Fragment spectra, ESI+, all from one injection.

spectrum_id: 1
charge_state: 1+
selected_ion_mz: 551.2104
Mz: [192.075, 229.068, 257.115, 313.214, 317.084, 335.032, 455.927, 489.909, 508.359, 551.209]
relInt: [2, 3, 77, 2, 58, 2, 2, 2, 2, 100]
Composition C25H36NaO12+; not identified further. Confidence 0.98. Retention 180 s.
Fragment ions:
  m/z 551.209 precursor
  m/z 317.084 C11H18NaO9+
  m/z 257.115 C14H18NaO3+

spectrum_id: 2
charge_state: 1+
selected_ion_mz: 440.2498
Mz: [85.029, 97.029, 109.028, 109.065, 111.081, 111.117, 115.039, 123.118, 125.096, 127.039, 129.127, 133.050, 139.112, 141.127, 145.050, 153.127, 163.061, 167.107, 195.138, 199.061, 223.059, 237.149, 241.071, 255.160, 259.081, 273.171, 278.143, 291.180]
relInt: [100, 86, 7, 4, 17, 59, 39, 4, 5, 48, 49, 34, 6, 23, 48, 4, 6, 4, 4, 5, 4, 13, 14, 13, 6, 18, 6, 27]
C19H38NO10+; most likely C19H34O10 as [M+NH4]+. No structure assigned. Likely class: Fatty Acyls. Confidence 0.98. Retention 163 s.
Fragment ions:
  m/z 291.180 C14H27O6+
  m/z 273.171 C14H25O5+
  m/z 241.071 C11H13O6+
  m/z 237.149 C14H21O3+
  m/z 199.061 C9H11O5+
  m/z 195.138 C12H19O2+
  m/z 163.061 C6H11O5+
  m/z 145.050 C6H9O4+
  m/z 141.127 C9H17O+
  m/z 139.112 C9H15O+
  m/z 133.050 C5H9O4+
  m/z 129.127 C8H17O+
  m/z 127.039 C6H7O3+
  m/z 125.096 C8H13O+
  m/z 123.118 C9H15+
  m/z 115.039 C5H7O3+
  m/z 111.117 C8H15+
  m/z 111.081 C7H11O+
  m/z 109.065 C7H9O+
  m/z 109.028 C6H5O2+
  m/z 97.029 C5H5O2+
  m/z 85.029 C4H5O2+

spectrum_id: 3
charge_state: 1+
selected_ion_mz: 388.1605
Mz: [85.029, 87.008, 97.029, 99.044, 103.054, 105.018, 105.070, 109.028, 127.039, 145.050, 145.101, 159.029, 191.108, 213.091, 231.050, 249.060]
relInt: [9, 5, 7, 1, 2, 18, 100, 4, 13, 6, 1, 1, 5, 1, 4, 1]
C17H26NO9+; most likely C17H22O9 as [M+NH4]+. No structure assigned. Confidence 0.99. Retention 154 s.
Fragment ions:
  m/z 231.050 C9H11O7+
  m/z 191.108 C12H15O2+
  m/z 145.050 C6H9O4+
  m/z 127.039 C6H7O3+
  m/z 105.070 C8H9+
  m/z 105.018 C3H5O4+
  m/z 97.029 C5H5O2+
  m/z 87.008 C3H3O3+
  m/z 85.029 C4H5O2+
Possible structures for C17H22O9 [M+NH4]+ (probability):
  CC(OC1OC(COC(=O)CC(=O)O)C(O)C(O)C1O)c1ccccc1 (in silico), p=0.19
  O=C(O)CC(=O)OCC1OC(OCCc2ccccc2)C(O)C(O)C1O (in silico), p=0.03
  something else, p=0.78

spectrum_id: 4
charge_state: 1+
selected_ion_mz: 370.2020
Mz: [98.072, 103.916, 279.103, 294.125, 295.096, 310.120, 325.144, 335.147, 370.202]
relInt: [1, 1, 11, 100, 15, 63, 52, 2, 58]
C22H28NO4+; most likely C22H28NO4 as [M]+. No structure assigned. Confidence 0.76. Retention 173 s.
Fragment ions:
  m/z 370.202 precursor
  m/z 325.144 C20H21O4+ loss of C2H7N
  m/z 310.120 C19H18O4+•
  m/z 294.125 C19H18O3+•
Possible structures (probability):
  COc1cc2ccc3c(CCN(C)C)cc(OC)c(OC)c3c2cc1OC as [M+H]+, p=0.18
  N-Methylglaucine, COc1cc2c(cc1OC)-c1c(OC)c(OC)cc3c1C(C2)[N+](C)(C)CC3 as [M]+, p=0.16
  O,O'-Dimethylmagnoflorine, COc1ccc2c(c1OC)-c1c(OC)c(OC)cc3c1C(C2)[N+](C)(C)CC3 as [M]+, p=0.13
  something else, p=0.53

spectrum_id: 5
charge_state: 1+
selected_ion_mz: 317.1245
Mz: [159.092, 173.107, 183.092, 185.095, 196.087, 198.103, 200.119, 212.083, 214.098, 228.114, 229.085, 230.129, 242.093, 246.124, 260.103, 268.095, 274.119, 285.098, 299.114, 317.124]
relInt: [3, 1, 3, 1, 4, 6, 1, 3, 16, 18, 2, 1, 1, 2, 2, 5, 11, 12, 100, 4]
C15H17N4O4+; most likely C15H16N4O4 as [M+H]+. No structure assigned. Likely class: Pteridines and derivatives. Confidence 0.97. Retention 148 s.
Fragment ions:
  m/z 317.124 precursor
  m/z 299.114 C15H15N4O3+ loss of H2O
  m/z 285.098 C14H13N4O3+ loss of CH4O
  m/z 274.119 C14H16N3O3+ loss of HNCO
  m/z 228.114 C13H14N3O+ loss of C2H3NO3
  m/z 214.098 C12H12N3O+
  m/z 198.103 C12H12N3+
  m/z 196.087 C12H10N3+

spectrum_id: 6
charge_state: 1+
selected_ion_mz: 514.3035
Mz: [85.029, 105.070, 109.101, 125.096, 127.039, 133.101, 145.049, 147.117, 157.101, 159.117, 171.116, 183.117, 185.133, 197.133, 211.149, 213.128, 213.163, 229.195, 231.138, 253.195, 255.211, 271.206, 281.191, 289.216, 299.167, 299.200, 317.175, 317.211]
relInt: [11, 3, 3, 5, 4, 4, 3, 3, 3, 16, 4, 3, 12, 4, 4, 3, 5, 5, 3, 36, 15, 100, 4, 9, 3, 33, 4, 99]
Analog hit: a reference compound | CC1(CCOC2OC(CO)C(O)C(O)C2O)CCC23OC2(C1)C(O)CC1C(C)(C(=O)O)CCCC13C | [M+NH4]+ | delta -18.0106 | -H2O. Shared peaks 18, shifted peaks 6. Ion formula C26H44NO9+. The scaffold is a hypothesis. Retention 181 s.
Fragment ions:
  m/z 317.211 C20H29O3+
  m/z 289.216 C19H29O2+
  m/z 281.191 C20H25O+
  m/z 271.206 C19H27O+
  m/z 255.211 C19H27+
  m/z 253.195 C19H25+
  m/z 211.149 C16H19+
  m/z 197.133 C15H17+
  m/z 185.133 C14H17+
  m/z 183.117 C14H15+
  m/z 171.116 C13H15+
  m/z 159.117 C12H15+
  m/z 157.101 C12H13+
  m/z 147.117 C11H15+
  m/z 133.101 C10H13+
  m/z 125.096 C8H13O+
  m/z 109.101 C8H13+
  m/z 105.070 C8H9+
  m/z 85.029 C4H5O2+

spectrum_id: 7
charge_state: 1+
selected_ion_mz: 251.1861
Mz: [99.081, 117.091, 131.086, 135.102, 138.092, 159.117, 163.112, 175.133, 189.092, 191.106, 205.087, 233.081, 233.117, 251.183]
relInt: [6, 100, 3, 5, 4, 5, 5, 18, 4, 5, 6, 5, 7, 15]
Composition C12H27O5+; not identified further. Likely class: Organooxygen compounds. Possibly formed in the source. Confidence 1.00. Retention 142 s.
Fragment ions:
  m/z 251.183 precursor
  m/z 175.133 C9H19O3+ loss of C3H8O2
  m/z 163.112 C11H15O+ loss of CH12O4
  m/z 135.102 C6H15O3+
  m/z 117.091 C6H13O2+
  m/z 99.081 C6H11O+

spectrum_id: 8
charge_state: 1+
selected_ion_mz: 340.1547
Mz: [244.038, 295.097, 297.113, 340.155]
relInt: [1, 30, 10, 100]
Composition C20H22NO4+; not identified further. Confidence 0.96. Retention 160 s.
Fragment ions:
  m/z 340.155 precursor
  m/z 297.113 C18H17O4+ loss of C2H5N
  m/z 295.097 C18H15O4+ loss of C2H7N

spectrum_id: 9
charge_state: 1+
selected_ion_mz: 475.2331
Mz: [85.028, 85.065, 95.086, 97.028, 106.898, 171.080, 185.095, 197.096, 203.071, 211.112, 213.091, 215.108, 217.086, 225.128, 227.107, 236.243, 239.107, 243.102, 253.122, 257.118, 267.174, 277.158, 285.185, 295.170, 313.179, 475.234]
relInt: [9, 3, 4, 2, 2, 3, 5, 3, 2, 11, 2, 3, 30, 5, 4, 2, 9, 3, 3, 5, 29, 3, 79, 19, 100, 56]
Composition C26H35O8+; not identified further. Confidence 0.92. Retention 193 s.
Fragment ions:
  m/z 475.234 precursor
  m/z 313.179 C20H25O3+
  m/z 295.170 C20H23O2+
  m/z 285.185 C19H25O2+
  m/z 267.174 C19H23O+
  m/z 257.118 C16H17O3+
  m/z 239.107 C16H15O2+
  m/z 227.107 C15H15O2+
  m/z 225.128 C16H17O+
  m/z 217.086 C13H13O3+
  m/z 211.112 C15H15O+
  m/z 85.028 C4H5O2+

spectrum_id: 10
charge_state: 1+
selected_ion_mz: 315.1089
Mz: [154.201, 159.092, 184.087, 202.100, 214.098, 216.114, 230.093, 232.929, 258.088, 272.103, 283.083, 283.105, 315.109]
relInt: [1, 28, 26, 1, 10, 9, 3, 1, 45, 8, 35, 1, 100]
C15H15N4O4+; most likely C15H14N4O4 as [M+H]+. No structure assigned. Likely class: Pteridines and derivatives. Confidence 0.97. Retention 157 s.
Fragment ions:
  m/z 315.109 precursor
  m/z 283.083 C14H11N4O3+ loss of CH4O
  m/z 272.103 C14H14N3O3+ loss of HNCO
  m/z 258.088 C13H12N3O3+ loss of C2H3NO
  m/z 230.093 C12H12N3O2+ loss of C3H3NO2
  m/z 216.114 C12H14N3O+ loss of C3HNO3
  m/z 214.098 C12H12N3O+
  m/z 184.087 C11H10N3+
  m/z 159.092 C10H11N2+

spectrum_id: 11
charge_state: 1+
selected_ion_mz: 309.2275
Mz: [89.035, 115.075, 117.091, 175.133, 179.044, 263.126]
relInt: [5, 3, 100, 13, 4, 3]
C15H33O6+; most likely C15H32O6 as [M+H]+. No structure assigned. Likely class: Organooxygen compounds. Confidence 0.98. Retention 167 s.
Fragment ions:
  m/z 175.133 C9H19O3+
  m/z 117.091 C6H13O2+
Possible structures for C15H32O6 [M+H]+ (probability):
  PPG (5), CC(O)COC(C)COC(C)COC(C)COC(C)CO, p=0.20
  OCCCOCCCOCCCOCCCOCCCO, p=0.10
  CC(O)COCC(C)OC(C)COCC(C)OC(C)CO, p=0.08
  CC(O)COC(C)COCC(C)OCC(C)OCC(C)O, p=0.05
  CC(O)COCC(C)OCC(C)OCC(C)OCC(C)O (in silico), p=0.03
  something else, p=0.54

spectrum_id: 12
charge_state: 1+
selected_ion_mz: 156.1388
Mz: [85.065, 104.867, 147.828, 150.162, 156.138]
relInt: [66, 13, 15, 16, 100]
Composition C9H18NO+; not identified further. Confidence 0.94. Retention 171 s.
Fragment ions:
  m/z 156.138 precursor
  m/z 85.065 C5H9O+ loss of C4H9N

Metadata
Organism or sample type: Cucumis melo
Mass spectrometer: Q Exactive
Study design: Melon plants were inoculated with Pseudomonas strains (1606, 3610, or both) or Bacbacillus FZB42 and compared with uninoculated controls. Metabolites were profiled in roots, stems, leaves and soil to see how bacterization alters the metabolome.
Sample: material: root; treatment: Pseudomonas 1606
Data set: bacterized plants
